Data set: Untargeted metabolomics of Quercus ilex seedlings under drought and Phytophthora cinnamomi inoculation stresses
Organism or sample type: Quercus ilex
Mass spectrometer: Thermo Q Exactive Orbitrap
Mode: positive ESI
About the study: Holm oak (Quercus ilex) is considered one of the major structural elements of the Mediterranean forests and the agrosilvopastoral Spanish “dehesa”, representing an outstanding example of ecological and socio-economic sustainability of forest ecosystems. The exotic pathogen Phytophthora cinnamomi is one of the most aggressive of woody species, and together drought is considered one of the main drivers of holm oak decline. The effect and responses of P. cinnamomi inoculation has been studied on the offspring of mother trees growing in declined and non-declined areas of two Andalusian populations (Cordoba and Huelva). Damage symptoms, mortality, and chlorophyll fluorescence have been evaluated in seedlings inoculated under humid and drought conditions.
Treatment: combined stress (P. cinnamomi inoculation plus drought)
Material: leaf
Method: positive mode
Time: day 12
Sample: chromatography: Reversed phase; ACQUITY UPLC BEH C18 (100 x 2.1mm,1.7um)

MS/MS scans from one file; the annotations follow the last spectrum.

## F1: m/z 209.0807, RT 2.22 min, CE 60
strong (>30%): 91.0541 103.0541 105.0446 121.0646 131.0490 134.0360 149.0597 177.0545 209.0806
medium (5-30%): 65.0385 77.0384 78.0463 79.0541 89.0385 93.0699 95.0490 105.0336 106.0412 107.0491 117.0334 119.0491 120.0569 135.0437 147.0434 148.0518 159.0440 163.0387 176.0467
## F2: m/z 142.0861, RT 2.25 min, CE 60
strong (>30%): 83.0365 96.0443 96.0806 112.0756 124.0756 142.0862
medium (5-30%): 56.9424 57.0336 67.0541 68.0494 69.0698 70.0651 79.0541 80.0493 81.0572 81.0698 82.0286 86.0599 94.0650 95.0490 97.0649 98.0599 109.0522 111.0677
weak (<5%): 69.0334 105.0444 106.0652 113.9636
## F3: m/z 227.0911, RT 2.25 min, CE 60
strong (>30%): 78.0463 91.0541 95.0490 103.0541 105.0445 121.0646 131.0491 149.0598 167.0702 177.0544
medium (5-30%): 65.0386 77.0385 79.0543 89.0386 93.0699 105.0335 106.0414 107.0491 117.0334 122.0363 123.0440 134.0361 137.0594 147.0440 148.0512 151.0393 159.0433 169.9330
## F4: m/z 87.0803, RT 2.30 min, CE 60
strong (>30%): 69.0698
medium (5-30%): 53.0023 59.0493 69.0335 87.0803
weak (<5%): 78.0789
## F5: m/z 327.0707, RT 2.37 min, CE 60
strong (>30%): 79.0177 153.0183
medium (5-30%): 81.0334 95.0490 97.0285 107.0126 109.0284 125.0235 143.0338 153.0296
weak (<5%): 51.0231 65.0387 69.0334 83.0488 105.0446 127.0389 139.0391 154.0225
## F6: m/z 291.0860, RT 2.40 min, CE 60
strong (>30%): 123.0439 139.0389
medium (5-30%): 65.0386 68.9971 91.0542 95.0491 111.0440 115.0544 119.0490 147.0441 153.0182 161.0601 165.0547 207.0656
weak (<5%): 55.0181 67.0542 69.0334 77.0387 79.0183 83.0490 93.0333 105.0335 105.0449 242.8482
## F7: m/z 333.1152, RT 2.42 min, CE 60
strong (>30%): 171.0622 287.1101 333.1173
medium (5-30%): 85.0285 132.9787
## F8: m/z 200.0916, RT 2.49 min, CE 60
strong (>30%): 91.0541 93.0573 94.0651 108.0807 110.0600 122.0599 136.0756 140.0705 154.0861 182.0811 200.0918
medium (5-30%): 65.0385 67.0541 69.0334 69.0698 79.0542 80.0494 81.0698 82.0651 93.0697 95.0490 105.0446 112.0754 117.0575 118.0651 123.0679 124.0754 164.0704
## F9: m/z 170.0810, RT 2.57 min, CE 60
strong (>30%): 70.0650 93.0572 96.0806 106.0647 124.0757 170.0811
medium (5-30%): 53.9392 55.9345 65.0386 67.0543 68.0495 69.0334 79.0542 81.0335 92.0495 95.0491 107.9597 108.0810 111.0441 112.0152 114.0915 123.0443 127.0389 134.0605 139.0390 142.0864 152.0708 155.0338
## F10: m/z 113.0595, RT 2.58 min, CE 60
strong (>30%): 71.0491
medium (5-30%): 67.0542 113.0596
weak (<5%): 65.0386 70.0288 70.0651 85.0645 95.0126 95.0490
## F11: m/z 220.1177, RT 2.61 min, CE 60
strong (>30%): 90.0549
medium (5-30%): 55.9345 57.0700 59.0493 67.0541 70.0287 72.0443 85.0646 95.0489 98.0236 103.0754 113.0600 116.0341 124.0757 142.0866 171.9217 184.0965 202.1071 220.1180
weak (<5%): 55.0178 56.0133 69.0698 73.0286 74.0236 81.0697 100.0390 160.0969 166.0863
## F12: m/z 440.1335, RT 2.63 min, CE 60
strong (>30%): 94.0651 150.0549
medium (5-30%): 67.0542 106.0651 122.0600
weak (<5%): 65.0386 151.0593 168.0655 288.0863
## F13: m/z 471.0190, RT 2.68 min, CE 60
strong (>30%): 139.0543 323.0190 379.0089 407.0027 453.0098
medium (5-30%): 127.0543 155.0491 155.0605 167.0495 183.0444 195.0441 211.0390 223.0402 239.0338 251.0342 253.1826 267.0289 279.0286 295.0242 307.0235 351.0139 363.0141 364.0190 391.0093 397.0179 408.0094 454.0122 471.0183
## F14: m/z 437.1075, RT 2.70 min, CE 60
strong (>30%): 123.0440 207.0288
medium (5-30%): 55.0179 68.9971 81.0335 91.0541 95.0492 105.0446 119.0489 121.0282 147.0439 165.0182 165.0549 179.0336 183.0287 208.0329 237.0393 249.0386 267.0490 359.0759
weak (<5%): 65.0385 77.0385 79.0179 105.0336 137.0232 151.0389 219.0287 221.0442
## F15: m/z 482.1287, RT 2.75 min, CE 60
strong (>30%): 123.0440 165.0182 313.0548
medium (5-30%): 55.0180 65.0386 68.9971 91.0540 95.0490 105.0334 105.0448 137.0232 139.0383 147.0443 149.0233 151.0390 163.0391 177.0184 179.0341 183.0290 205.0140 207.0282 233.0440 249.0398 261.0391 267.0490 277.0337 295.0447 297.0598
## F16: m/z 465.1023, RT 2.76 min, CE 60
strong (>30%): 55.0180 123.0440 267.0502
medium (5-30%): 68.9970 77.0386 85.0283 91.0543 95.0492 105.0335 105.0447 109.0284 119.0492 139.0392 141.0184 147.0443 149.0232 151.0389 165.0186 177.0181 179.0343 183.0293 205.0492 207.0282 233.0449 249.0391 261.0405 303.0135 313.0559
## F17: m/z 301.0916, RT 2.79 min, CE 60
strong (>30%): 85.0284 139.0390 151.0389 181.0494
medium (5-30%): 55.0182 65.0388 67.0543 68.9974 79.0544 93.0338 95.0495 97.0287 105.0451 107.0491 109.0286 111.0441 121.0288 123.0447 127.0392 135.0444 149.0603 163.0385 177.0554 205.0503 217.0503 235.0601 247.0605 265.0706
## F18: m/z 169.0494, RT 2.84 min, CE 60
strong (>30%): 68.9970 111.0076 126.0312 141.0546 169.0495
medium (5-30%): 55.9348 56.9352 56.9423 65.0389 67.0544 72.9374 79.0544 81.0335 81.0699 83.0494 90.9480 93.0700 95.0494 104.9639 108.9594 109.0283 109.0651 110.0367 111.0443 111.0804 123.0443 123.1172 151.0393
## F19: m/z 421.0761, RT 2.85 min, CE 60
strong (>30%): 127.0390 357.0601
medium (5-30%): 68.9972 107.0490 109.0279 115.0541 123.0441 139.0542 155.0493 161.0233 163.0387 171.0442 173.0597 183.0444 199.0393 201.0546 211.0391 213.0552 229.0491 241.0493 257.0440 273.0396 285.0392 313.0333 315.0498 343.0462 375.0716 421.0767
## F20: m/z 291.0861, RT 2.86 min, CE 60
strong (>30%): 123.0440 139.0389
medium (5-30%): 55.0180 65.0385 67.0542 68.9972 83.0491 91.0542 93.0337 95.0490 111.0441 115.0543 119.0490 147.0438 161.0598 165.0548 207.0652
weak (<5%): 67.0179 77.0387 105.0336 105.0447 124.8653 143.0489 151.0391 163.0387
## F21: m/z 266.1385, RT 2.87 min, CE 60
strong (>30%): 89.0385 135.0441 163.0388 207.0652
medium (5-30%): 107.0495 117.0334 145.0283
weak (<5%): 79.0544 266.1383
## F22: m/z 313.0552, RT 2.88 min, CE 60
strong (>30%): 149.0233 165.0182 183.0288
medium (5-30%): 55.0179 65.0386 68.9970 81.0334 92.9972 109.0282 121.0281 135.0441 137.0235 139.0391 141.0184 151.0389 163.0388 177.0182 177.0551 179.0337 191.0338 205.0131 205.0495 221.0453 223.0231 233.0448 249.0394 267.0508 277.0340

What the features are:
F1 (209.0807): Fragment formulas: 177.0545 C10H9O3+, 149.0597 C9H9O2+, 131.0490 C9H7O+, 121.0646 C8H9O+, 103.0541 C8H7+, 91.0541 C7H7+. The ion is C11H13O4+.
F2 (142.0861): Assigned ions: 124.0756 C7H10NO+, 112.0756 C6H10NO+, 96.0806 C6H10N+, 96.0443 C5H6NO+. Ion C7H12NO2+, likely [M+H]+ of C7H11NO2; structure open.
Structure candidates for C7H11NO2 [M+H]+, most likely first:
  CC(CO)C1C=CC(=O)N1 (in silico) 7%
  2-(1,3-oxazol-5-yl)butan-1-ol, CCC(CO)c1cnco1 5%
  3-(3-hydroxypropylidene)pyrrolidin-2-one, O=C1NCCC1=CCCO 3%
  not listed 85%
F3 (227.0911): Ion C11H15O5+, likely [M+H]+ of C11H14O5; structure open.
F4 (87.0803): Fragments: 69.0698 C5H9+, 59.0493 C3H7O+. Ion C5H11O+, likely [M+H]+ of C5H10O; structure open.
Structure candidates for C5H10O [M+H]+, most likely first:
  Cyclopentanol, OC1CCCC1 25%
  2-Methyltetrahydrofuran, CC1CCCO1 5%
  Isoprenol, C=C(C)CCO 4%
  Tetrahydropyran, C1CCOCC1 3%
  not listed 63%
F5 (327.0707): Ion C14H15O9+, likely [M+H]+ of C14H14O9; structure open.
Structure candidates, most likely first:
  3-Galloylshikimic acid, O=C(O)C1=CC(OC(=O)c2cc(O)c(O)c(O)c2)C(O)C(O)C1 as [M+H]+ 12%
  Theogallin, O=C(OC1CC(O)(C(=O)O)CC(O)C1O)c1cc(O)c(O)c(O)c1 as [M+H-H2O]+ 8%
  O=C(O)C1=CC(O)C(OC(=O)c2cc(O)c(O)c(O)c2)C(O)C1 as [M+H]+ 3%
  not listed 77%
F6 (291.0860): Neutral formula C15H14O6 ([M+H]+); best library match epicatechin, SMILES Oc1cc(O)c2c(c1)OC(c1ccc(O)c(O)c1)C(O)C2. Alternative with the same formula: 3`,4,4`,5,7-Pentahydroxyflavan (Oc1cc(O)c2c(c1)OC(c1ccc(O)c(O)c1)CC2O). Class: Flavonoids.
F7 (333.1152): Assigned ions: 287.1101 C11H20NaO7+, 171.0622 C6H12NaO4+. The ion is C12H22NaO9+.
F8 (200.0916): The ion is C9H14NO4+.
F9 (170.0810): Assigned ions: 142.0864 C7H12NO2+, 124.0757 C7H10NO+, 106.0647 C7H8N+, 96.0806 C6H10N+, 95.0491 C6H7O+, 70.0650 C4H8N+. The ion is C8H12NO3+.
F10 (113.0595): Ion C6H9O2+, likely [M+H]+ of C6H8O2; structure open.
F11 (220.1177): Neutral formula C9H17NO5 ([M+H]+); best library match pantothenic acid, SMILES O=C(O)CCNC(=O)C(O)C(C)(C)CO. Belongs to Organooxygen compounds.
F12 (440.1335): Formula only (level 4): ion C23H22NO8+; adduct uncertain.
F13 (471.0190): Fragments: 211.0390 C13H7O3+, 195.0441 C13H7O2+. Ion C21H11O13+, likely [M+H]+ of C21H10O13; structure open.
Structure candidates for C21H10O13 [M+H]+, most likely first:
  Flavogallonic acid, O=C(O)c1cc(O)c(O)c(O)c1-c1c(O)c(O)c2oc(=O)c3cc(O)c(O)c4oc(=O)c1c2c43 37%
  O=C(O)c1c2c(cc3oc(=O)c4c(O)c(O)c(O)c(O)c4c13)oc(=O)c1cc(O)c(O)c(O)c12 (in silico) 3%
  not listed 60%
F14 (437.1075): Ion C20H21O11+, likely [M+H]+ of C20H20O11; structure open.
F15 (482.1287): Ion C21H24NO12+, likely [M+NH4]+ of C21H20O12; structure open.
F16 (465.1023): Peaks explained: 267.0502 C12H11O7+, 123.0440 C7H7O2+, 85.0283 C4H5O2+, 55.0180 C3H3O+. The ion is C21H21O12+.
F17 (301.0916): Assigned ions: 181.0494 C9H9O4+, 151.0389 C8H7O3+, 139.0390 C7H7O3+, 85.0284 C4H5O2+. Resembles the [M+H]+ spectrum of 2-(hydroxymethyl)-6-(3-hydroxy-5-methylphenoxy)oxane-3,4,5-triol (Cc1cc(O)cc(OC2OC(CO)C(O)C(O)C2O)c1, m/z 287.1125); the precursor differs by +O -H2. Likely C13H16O8, observed as [M+H]+. The formula is firmer than the structure.
F18 (169.0494): Ion C8H9O4+, likely [M+H]+ of C8H8O4; structure open.
F19 (421.0761): The ion is C19H17O11+.
F20 (291.0861): Characteristic ions: 91.0542 benzyl/tropylium. Level 2: epicatechin | C15H14O6 | [M+H]+ | c1(O)cc(O)cc2c1CC(O)C(c1ccc(O)c(O)c1)O2 Ambiguous: 3`,4,4`,5,7-Pentahydroxyflavan (Oc1cc(O)c2c(c1)OC(c1ccc(O)c(O)c1)CC2O) fits too. Belongs to Phenylpropanoids and polyketides / Flavonoids.
F21 (266.1385): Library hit: Caffeoylcholine; C14H20NO4; [M]+; C[N+](C)(C)CCOC(=O)C=Cc1ccc(O)c(O)c1.
F22 (313.0552): Fragments: 183.0288 C8H7O5+, 165.0182 C8H5O4+, 149.0233 C8H5O3+. The ion is C13H13O9+.
